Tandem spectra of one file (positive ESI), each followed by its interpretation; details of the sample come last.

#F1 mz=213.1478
195.1382 | 1000 "C12H19O2+ (H2O lost)"; 85.0648 | 887 "C5H9O+"; 135.1164 | 681 "C10H15+ (C2H6O3 lost)"; 93.0697 | 658 "C7H9+"; 177.1271 | 618 "C12H17O+ (2 H2O lost)"; 107.0855 | 617 "C8H11+"; 148.9437 | 491; 95.0854 | 469 "C7H11+"; 88.0757 | 462; 81.0702 | 375 "C6H9+"; 195.1013 | 341; 149.1324 | 340 "C11H17+ (CH2O2 + H2O lost)"; 121.1011 | 336 "C9H13+ (C3H8O3 lost)"; 167.1066 | 324 "C10H15O2+ (C2H6O lost)"; 135.0803 | 320 "C9H11O+ (C3H10O2 lost)"; 159.1170 | 319 "C12H15+ (3 H2O lost)"; 109.0648 | 293 "C7H9O+"; 95.0491 | 283 "C6H7O+"; 155.1064 | 265 "C9H15O2+ (C3H6O lost)"; 139.0754 | 251 "C8H11O2+ (C4H10O lost)"; 130.9326 | 247; 109.1011 | 244 "C8H13+"; 97.0648 | 237 "C6H9O+"; 153.0909 | 236 "C9H13O2+ (C3H8O lost)"; 111.0804 | 223 "C7H11O+"; 83.0493 | 219 "C5H7O+"; 167.1424 | 213 "C11H19O+ (CH2O2 lost)"; 177.1639 | 203
Assignment: Ion C12H21O3+, likely [M+H]+ of C12H20O3; structure open. Estimated probability 0.92. Observed at 8.4 min.

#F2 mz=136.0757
136.0757 | 1000 "precursor"; 94.0651 | 349 "C6H8N+ (C2H2O lost)"; 121.0522 | 333 "C7H7NO+•"; 108.0808 | 310 "C7H10N+ (CO lost)"; 93.0573 | 145 "C6H7N+•"; 120.0442 | 77 "C7H6NO+ (CH4 lost)"; 91.0542 | 46 "C7H7+ (CH3NO lost)"; 106.0649 | 34 "C7H8N+ (CH2O lost)"; 76.9280 | 33; 126.9553 | 20; 118.0650 | 7; 95.0488 | 7; 94.9000 | 7; 109.0758 | 5
Assignment: Composition C8H10NO+; not identified further. Estimated probability 1.00. Observed at 8.4 min.

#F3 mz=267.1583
249.1480 | 1000 "C15H21O3+ (H2O lost)"; 231.1380 | 811 "C15H19O2+ (2 H2O lost)"; 267.1576 | 605 "precursor"; 167.0702 | 490 "C9H11O3+"; 163.0753 | 456 "C10H11O2+"; 135.0804 | 421 "C9H11O+"; 203.1437 | 252 "C14H19O+ (CH2O2 + H2O lost)"; 191.1071 | 245 "C12H15O2+ (C3H8O2 lost)"; 207.1377 | 224 "C13H19O2+ (C2H4O2 lost)"; 119.0856 | 198 "C9H11+"; 107.0851 | 178 "C8H11+"; 175.0756 | 167; 145.1010 | 158 "C11H13+"; 105.0697 | 149 "C8H9+"; 189.1270 | 145 "C13H17O+ (C2H6O3 lost)"; 151.0751 | 133 "C9H11O2+"; 123.0801 | 131 "C8H11O+"; 131.0853 | 129 "C10H11+"; 133.1009 | 125 "C10H13+"; 189.0905 | 121 "C12H13O2+ (C3H10O2 lost)"; 81.0700 | 117 "C6H9+"; 93.0699 | 115 "C7H9+"; 209.1169 | 108 "C12H17O3+ (C3H6O lost)"; 161.1321 | 108 "C12H17+"; 179.1064 | 107 "C11H15O2+ (C4H8O2 lost)"; 161.0962 | 106 "C11H13O+"; 121.1011 | 99 "C9H13+"; 149.0955 | 99 "C10H13O+"
Assignment: Composition C15H23O4+; not identified further. Estimated probability 1.00. Observed at 8.3 min.
